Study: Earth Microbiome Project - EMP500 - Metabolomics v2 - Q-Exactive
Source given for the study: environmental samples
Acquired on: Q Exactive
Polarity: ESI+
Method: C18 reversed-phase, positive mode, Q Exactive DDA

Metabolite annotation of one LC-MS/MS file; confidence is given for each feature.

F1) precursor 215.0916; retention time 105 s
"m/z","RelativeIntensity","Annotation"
"215.0922","0.09","C10H15O5+ (precursor)"
"204.9334","0.03",""
"187.1447","0.05",""
"187.0964","0.03",""
"186.0517","0.03",""
"184.0729","0.12","C9H12O4+•"
"183.0651","0.73","C9H11O4+"
"176.9383","0.05",""
"170.0572","0.02",""
"169.0495","0.09","C8H9O4+"
"168.0419","0.05",""
"158.9278","0.03",""
"155.0702","1.00","C8H11O3+"
"153.0544","0.07","C8H9O3+"
"153.0180","0.03",""
"141.0546","0.15","C7H9O3+"
"140.0468","0.15","C7H8O3+•"
"127.0391","0.03","C6H7O3+"
"124.0519","0.06",""
"123.0440","0.19","C7H7O2+"
"101.0709","0.03",""
"95.0492","0.08","C6H7O+"
"86.0965","0.04",""
"84.9599","0.07",""
"75.0443","0.18","C3H7O2+"
"74.0602","0.03",""
"70.0655","0.04",""
Result: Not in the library, but it fragments like 3,4,5-Trimethoxyphenol (COc1cc(O)cc(OC)c1OC) offset by +30.0106 = +CH2O. Likely C10H14O5, observed as [M+H]+. The link is tentative.

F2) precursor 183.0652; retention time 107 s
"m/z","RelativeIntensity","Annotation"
"183.0654","0.15","C9H11O4+ (precursor)"
"168.0936","0.05",""
"168.0414","0.06",""
"165.0912","0.10",""
"155.1059","0.07",""
"155.0703","1.00","C8H11O3+"
"153.0182","0.05","C7H5O4+"
"151.0391","0.04",""
"141.0909","0.04",""
"140.0467","0.29","C7H8O3+•"
"137.0961","0.07",""
"127.0754","0.08","C7H11O2+"
"125.0597","0.08","C7H9O2+"
"125.0234","0.08","C6H5O3+"
"124.0519","0.13","C7H8O2+•"
"123.0804","0.11",""
"123.0440","0.35","C7H7O2+"
"119.0855","0.03",""
"109.0650","0.03",""
"109.0284","0.04","C6H5O2+"
"99.0441","0.35","C5H7O2+"
"97.0647","0.04",""
"95.0855","0.05","C7H11+"
"95.0492","0.21","C6H7O+"
"93.0699","0.03",""
"81.0700","0.03",""
"71.0494","0.04",""
"67.0545","0.02",""
Result: Ion formula C9H11O4+; adduct and structure open. Likely class: Phenols. Estimated probability 1.00.

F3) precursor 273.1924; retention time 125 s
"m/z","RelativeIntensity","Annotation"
"273.1921","1.00","C12H25N4O3+ (precursor)"
"256.1657","0.21","C12H22N3O3+"
"255.1811","0.04",""
"238.1561","0.02",""
"214.1438","0.25","C11H20NO3+ from *CCCC(NC(=O)CCCCC)C(=O)O"
"213.1591","0.09","C11H21N2O2+"
"210.1594","0.01","C11H20N3O+"
"175.1191","0.31","C6H15N4O2+ from *NC(CCCNC(=N)N)C(=O)O"
"170.1541","0.03","C10H20NO+"
"159.0765","0.02","C6H11N2O3+"
"158.0924","0.46","C6H12N3O2+ from *C(CCCNC(=N)N)C(=O)O"
"157.1086","0.03","C6H13N4O+"
"146.0053","0.01",""
"130.0976","0.05","C5H12N3O+"
"116.1071","0.03","C6H14NO+ from *NC(=O)CCCCC"
"116.0704","0.17","C5H10NO2+"
"115.0865","0.15","C5H11N2O+"
"114.1026","0.03","C5H12N3+"
"113.0708","0.05","C5H9N2O+"
"112.0867","0.10","C5H10N3+"
"99.0804","0.04","C6H11O+ from *C(=O)CCCCC"
"86.0964","0.02",""
"84.0811","0.03",""
"72.0810","0.04","C4H10N+"
"71.0859","0.03","C5H11+ from *CCCCC"
"71.0494","0.02","C4H7O+"
"70.0654","0.21","C4H8N+"
"60.0561","0.08",""
Result: [M+H]+, C12H24N4O3, CCCCCC(=O)NC(CCCNC(=N)N)C(=O)O, Arg-C6:0 [level 2]

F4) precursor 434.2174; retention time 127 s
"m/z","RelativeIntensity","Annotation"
"434.2171","0.72","C23H32NO7+ (precursor)"
"314.1597","0.09","C15H24NO6+"
"296.1490","0.04",""
"150.0913","0.28","C9H12NO+"
"121.0648","1.00","C8H9O+"
"93.0699","0.04","C7H9+"
Result: Precursor ion composition C23H32NO7+; no structure assigned.

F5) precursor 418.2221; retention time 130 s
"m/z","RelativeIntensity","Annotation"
"418.2226","0.75","C23H32NO6+ (precursor)"
"298.1645","0.12","C15H24NO5+"
"280.1526","0.02",""
"150.0913","0.49","C9H12NO+"
"121.0648","1.00","C8H9O+"
"93.0698","0.02",""
"86.0965","0.03",""
"72.0809","0.04","C4H10N+"
Result: Ion formula C23H32NO6+; adduct and structure open. Estimated probability 0.97.

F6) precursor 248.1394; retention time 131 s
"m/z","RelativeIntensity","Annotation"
"248.1395","1.00","C13H18N3O2+ (precursor)"
"233.1152","0.03",""
"231.1129","0.04","C13H15N2O2+"
"216.0894","0.12","C12H12N2O2+•"
"188.1476","0.04",""
"173.0473","0.02",""
"170.1372","0.01",""
"160.0757","0.30","C10H10NO+"
"147.1211","0.09",""
"146.1173","0.08",""
"146.1070","0.01",""
"132.0804","0.01","C9H10N+"
"87.0998","0.06",""
"86.9855","0.01",""
"86.0965","0.09","C5H12N+"
"84.0810","0.02","C5H10N+"
"75.0634","0.02",""
"74.0604","0.08","C3H8NO+"
"62.0605","0.15","C2H8NO+"
Result: Tentative composition C13H18N3O2+. Estimated probability 0.79.

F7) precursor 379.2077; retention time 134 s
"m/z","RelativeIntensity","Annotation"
"295.1645","0.13","C15H23N2O4+"
"259.1655","0.40","C12H23N2O4+"
"217.1547","0.12","C10H21N2O3+"
"216.1234","0.05","C10H18NO4+"
"213.1585","0.07",""
"198.1119","0.04","C10H16NO3+"
"160.0975","0.07","C7H14NO3+"
"150.0912","0.08","C9H12NO+"
"114.0914","1.00","C6H12NO+"
"86.0965","0.11","C5H12N+"
"84.1111","0.05",""
"84.0808","0.07","C5H10N+"
"72.0810","0.35","C4H10N+"
"70.0653","0.09","C4H8N+"
"56.9454","0.04",""
Result: C16H31N2O8+; most likely C16H30N2O8 as [M+H]+. No structure assigned. Likely class: Carboxylic acids and derivatives. Estimated probability 0.98.

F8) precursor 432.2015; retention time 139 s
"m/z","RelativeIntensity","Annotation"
"432.2017","0.47","C23H30NO7+ (precursor)"
"312.1435","0.07","C15H22NO6+"
"150.0913","0.34","C9H12NO+"
"133.0649","0.03",""
"121.0647","1.00","C8H9O+"
"93.0698","0.04",""
Result: Tentative composition C23H30NO7+. Estimated probability 0.65.

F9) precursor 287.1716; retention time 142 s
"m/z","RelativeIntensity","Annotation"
"287.1708","1.00","C12H23N4O4+ (precursor)"
"269.1599","0.04","C12H21N4O3+"
"228.1232","0.12","C11H18NO4+"
"227.1391","0.33","C11H19N2O3+"
"184.1325","0.05","C10H18NO2+"
"182.1173","0.05","C10H16NO2+"
"181.1334","0.22","C10H17N2O+"
"175.1188","0.03","C6H15N4O2+"
"174.0872","0.57","C6H12N3O3+"
"170.0598","0.09",""
"158.0926","0.06","C6H12N3O2+"
"156.0767","0.13","C6H10N3O2+"
"153.1389","0.08","C9H17N2+"
"144.0808","0.34","C10H10N+"
"130.0968","0.03","C5H12N3O+"
"130.0650","0.12","C9H8N+"
"128.0818","0.16","C5H10N3O+"
"116.0706","0.21","C5H10NO2+"
"115.0864","0.04","C5H11N2O+"
"112.0870","0.14","C5H10N3+"
"98.0599","0.06","C5H8NO+"
"86.0964","0.06","C5H12N+"
"86.0602","0.08","C4H8NO+"
"85.0647","0.05","C5H9O+"
"84.0808","0.04","C5H10N+"
"72.0810","0.14","C4H10N+"
"70.0654","0.32","C4H8N+"
"57.0703","0.05","C4H9+"
Result: C12H23N4O4+; most likely C12H22N4O4 as [M+H]+. No structure assigned. Likely class: Carboxylic acids and derivatives. Estimated probability 0.97.

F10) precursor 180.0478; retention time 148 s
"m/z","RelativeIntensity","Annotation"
"180.0478","0.87","C9H10NOS+ (precursor)"
"165.0244","0.15","C8H7NOS+•"
"163.0450","0.87","C9H9NS+•"
"162.0548","0.02",""
"154.0500","0.02",""
"152.0708","0.04",""
"148.0214","0.07","C8H6NS+"
"138.0547","0.03",""
"132.0443","0.08","C8H6NO+"
"121.0648","0.03",""
"120.0808","0.30","C8H10N+"
"117.0573","1.00","C8H7N+•"
Result: C9H10NOS+; most likely C9H9NOS as [M+H]+. No structure assigned. Likely class: Indoles and derivatives. Estimated probability 0.98.
Possible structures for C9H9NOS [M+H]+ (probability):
0.20 3-methylsulfinyl-1H-indole, CS(=O)c1c[nH]c2ccccc12
0.80 none of these

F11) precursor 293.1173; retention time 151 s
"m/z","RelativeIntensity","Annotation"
"293.1165","0.81","C19H17O3+ (precursor)"
"275.1064","1.00","C19H15O2+"
"265.1221","0.13","C18H17O2+"
"265.0862","0.03",""
"263.1061","0.04",""
"260.0829","0.05",""
"257.0960","0.27","C19H13O+"
"251.1066","0.52","C17H15O2+"
"250.0988","0.09",""
"249.0909","0.09","C17H13O2+"
"247.1116","0.14","C18H15O+"
"247.0755","0.03",""
"245.0957","0.03",""
"237.0912","0.04","C16H13O2+"
"236.0833","0.04",""
"235.0751","0.04","C16H11O2+"
"233.0960","0.12","C17H13O+"
"232.0886","0.03",""
"231.0807","0.03",""
"229.1009","0.09","C18H13+"
"223.1111","0.03",""
"223.0752","0.07","C15H11O2+"
"219.1167","0.03",""
"211.0753","0.33","C14H11O2+"
"209.0961","0.05","C15H13O+"
"205.1015","0.03",""
"183.0804","0.02",""
"95.0492","0.05","C6H7O+"
Result: Ion formula C19H17O3+; adduct and structure open. Estimated probability 1.00.

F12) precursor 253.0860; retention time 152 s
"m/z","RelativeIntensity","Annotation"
"253.0853","0.95","C16H13O3+ (precursor)"
"235.1312","0.03",""
"235.0753","0.36","C16H11O2+"
"225.0907","0.10","C15H13O2+"
"211.0752","1.00","C14H11O2+"
"207.1484","0.03",""
"207.0805","0.11","C15H11O+"
"197.0954","0.02",""
"183.0804","0.09","C13H11O+"
"179.0849","0.07","C14H11+"
"165.0695","0.02",""
"151.0755","0.02",""
"120.0807","0.03",""
"86.0965","0.03",""
"84.0809","0.04",""
"70.0654","0.03",""
Result: Ion formula C16H13O3+; adduct and structure open. Estimated probability 1.00.

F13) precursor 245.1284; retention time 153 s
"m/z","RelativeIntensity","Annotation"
"245.1282","1.00","C14H17N2O2+ (precursor)"
"227.1183","0.03","C14H15N2O+"
"184.1125","0.01",""
"145.0759","0.11","C9H9N2+"
"144.0440","0.03","C9H6NO+"
"132.1018","0.01",""
"130.0650","0.06","C9H8N+"
"128.0704","0.01",""
"118.0651","0.04","C8H8N+"
"101.0598","0.04","C5H9O2+"
"86.0965","0.49","C5H12N+"
"84.0810","0.02",""
"82.0653","0.02","C5H8N+"
"70.0655","0.03","C4H8N+"
"69.0701","0.01",""
"55.0547","0.03","C4H7+"
Result: Ion formula C14H17N2O2+; adduct and structure open. Estimated probability 0.99.

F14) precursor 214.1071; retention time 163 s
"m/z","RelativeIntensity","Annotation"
"214.1062","0.28","C10H16NO4+ (precursor)"
"200.0916","0.07","C9H14NO4+"
"196.0957","0.54",""
"182.0811","0.18","C9H12NO3+"
"168.1017","0.45","C9H14NO2+"
"168.0739","0.08",""
"167.0696","0.02",""
"164.0693","0.09",""
"154.0862","1.00","C8H12NO2+"
"137.0836","0.03",""
"136.0754","0.15","C8H10NO+"
"126.0911","0.03",""
"122.0600","0.19","C7H8NO+"
"111.0804","0.03",""
"108.0524","0.03",""
"95.0492","0.02",""
"94.0648","0.05","C6H8N+"
"90.0548","0.08","C3H8NO2+"
"86.0965","0.03",""
"84.0809","0.02",""
"79.0544","0.04","C6H7+"
"72.0811","0.03",""
"69.0702","0.04","C5H9+"
Result: C10H16NO4+; most likely C10H15NO4 as [M+H]+. No structure assigned. Estimated probability 0.98.

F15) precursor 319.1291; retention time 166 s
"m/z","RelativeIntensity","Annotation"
"319.1288","0.30","C16H19N2O5+ (precursor)"
"301.1182","0.53","C16H17N2O4+"
"289.1196","0.02",""
"283.1077","0.07","C16H15N2O3+"
"275.1394","0.06","C15H19N2O3+"
"273.1233","0.93","C15H17N2O3+"
"271.1076","1.00","C15H15N2O3+"
"259.1090","0.02",""
"257.1289","0.02",""
"255.1127","0.13","C15H15N2O2+"
"245.1287","0.03",""
"243.1128","0.42","C14H15N2O2+"
"241.0973","0.04","C14H13N2O2+"
"229.0971","0.58","C13H13N2O2+"
"227.1184","0.03",""
"215.1178","0.07","C13H15N2O+"
"212.1084","0.03",""
"212.0712","0.02",""
"206.1005","0.03",""
"201.1022","0.07","C12H13N2O+"
"198.0917","0.04",""
"189.0745","0.04",""
"188.0705","0.03",""
"184.0755","0.03",""
"87.0997","0.03",""
"86.0965","0.09","C5H12N+"
Result: C16H19N2O5+; most likely C16H18N2O5 as [M+H]+. No structure assigned. Estimated probability 0.80.

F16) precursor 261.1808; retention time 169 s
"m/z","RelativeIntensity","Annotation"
"261.1820","0.10","C12H25N2O4+ (precursor)"
"215.1391","0.04",""
"187.1440","0.35","C9H19N2O2+"
"169.1335","0.04",""
"160.1332","1.00","C8H18NO2+"
"143.1179","0.03",""
"142.1229","0.03",""
"120.0807","0.29","C8H10N+"
"101.0710","0.07","C4H9N2O+"
"95.0854","0.04","C7H11+"
"86.0965","0.89","C5H12N+"
"84.0809","0.03",""
"84.0445","0.09","C4H6NO+"
"81.0703","0.03",""
"74.0603","0.40","C3H8NO+"
"58.0656","0.05","C3H8N+"
"56.0499","0.07","C3H6N+"
Result: C12H25N2O4+; most likely C12H24N2O4 as [M+H]+. No structure assigned. Likely class: Carboxylic acids and derivatives. Estimated probability 0.98.
Possible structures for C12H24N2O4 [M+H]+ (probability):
0.19 CCOC(=O)C(NC(=O)C(N)C(C)O)C(C)CC (in silico)
0.81 none of these

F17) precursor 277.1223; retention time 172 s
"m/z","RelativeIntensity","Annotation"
"277.1224","1.00","C19H17O2+ (precursor)"
"275.1059","0.01",""
"263.1068","0.02","C18H15O2+"
"262.0986","0.05","C18H14O2+•"
"259.1117","0.19","C19H15O+"
"259.0841","0.01",""
"249.1274","0.06","C18H17O+"
"249.0910","0.19","C17H13O2+"
"248.0832","0.06","C17H12O2+•"
"247.0760","0.03","C17H11O2+"
"245.1297","0.01",""
"244.0882","0.02","C18H12O+•"
"236.0834","0.02","C16H12O2+•"
"235.1116","0.01","C17H15O+"
"235.0755","0.12","C16H11O2+"
"231.1169","0.07","C18H15+"
"231.0808","0.05","C17H11O+"
"223.0753","0.03","C15H11O2+"
"221.0963","0.02","C16H13O+"
"219.0805","0.01","C16H11O+"
"211.0761","0.01","C14H11O2+"
"207.0802","0.01","C15H11O+"
"137.0963","0.01",""
"136.0750","0.01",""
"120.0807","0.02",""
"93.0700","0.01","C7H9+"
"86.0965","0.01",""
"70.0654","0.02",""
Result: Formula only (level 4): ion C19H17O2+; adduct uncertain.

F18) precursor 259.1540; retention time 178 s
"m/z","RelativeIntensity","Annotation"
"259.1528","0.08","C13H23O5+ (precursor)"
"241.1429","0.10","C13H21O4+"
"223.1329","0.19","C13H19O3+"
"219.0996","0.04",""
"195.1011","0.05","C11H15O3+"
"185.0807","1.00","C9H13O4+"
"177.0909","0.39","C11H13O2+"
"167.0702","0.05",""
"159.0802","0.02",""
"157.0857","0.02",""
"157.0495","0.20","C7H9O4+"
"149.0961","0.32","C10H13O+"
"139.0751","0.04","C8H11O2+"
"139.0390","0.06","C7H7O3+"
"135.0805","0.02",""
"131.0855","0.04",""
"129.0545","0.04",""
"124.0756","0.02",""
"121.1011","0.05","C9H13+"
"121.0647","0.05","C8H9O+"
"121.0283","0.03",""
"111.0440","0.12","C6H7O2+"
"109.1012","0.08","C8H13+"
"97.0284","0.05","C5H5O2+"
"95.0492","0.03",""
"83.0492","0.12","C5H7O+"
"69.0338","0.07","C4H5O+"
Result: C13H23O5+; most likely C13H22O5 as [M+H]+. No structure assigned. Estimated probability 0.85.

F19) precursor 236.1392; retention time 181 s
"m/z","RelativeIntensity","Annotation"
"236.1398","1.00","C12H18N3O2+ (precursor)"
"218.1289","0.70","C12H16N3O+"
"175.0744","0.01",""
"162.0663","0.03",""
"149.0584","0.05",""
"148.0505","0.36","C7H6N3O+"
"136.0506","0.14","C6H6N3O+"
"122.0601","0.02",""
Result: Ion formula C12H18N3O2+; adduct and structure open. Estimated probability 1.00.

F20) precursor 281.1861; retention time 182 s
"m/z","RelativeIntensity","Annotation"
"281.1857","0.32","C15H25N2O3+ (precursor)"
"263.1039","0.03",""
"235.1805","0.73","C14H23N2O+"
"218.1537","0.03",""
"217.1700","1.00","C14H21N2+"
"200.1428","0.03",""
"190.1590","0.04","C13H20N+"
"166.1225","0.03",""
"162.1277","0.02",""
"161.1074","0.03",""
"154.1223","0.02",""
"152.1070","0.08","C9H14NO+"
"137.0961","0.05","C9H13O+"
"130.0868","0.02",""
"109.1012","0.06","C8H13+"
"84.0809","0.94","C5H10N+"
"82.0652","0.21","C5H8N+"
Result: Tentative composition C15H25N2O3+. Estimated probability 0.62.
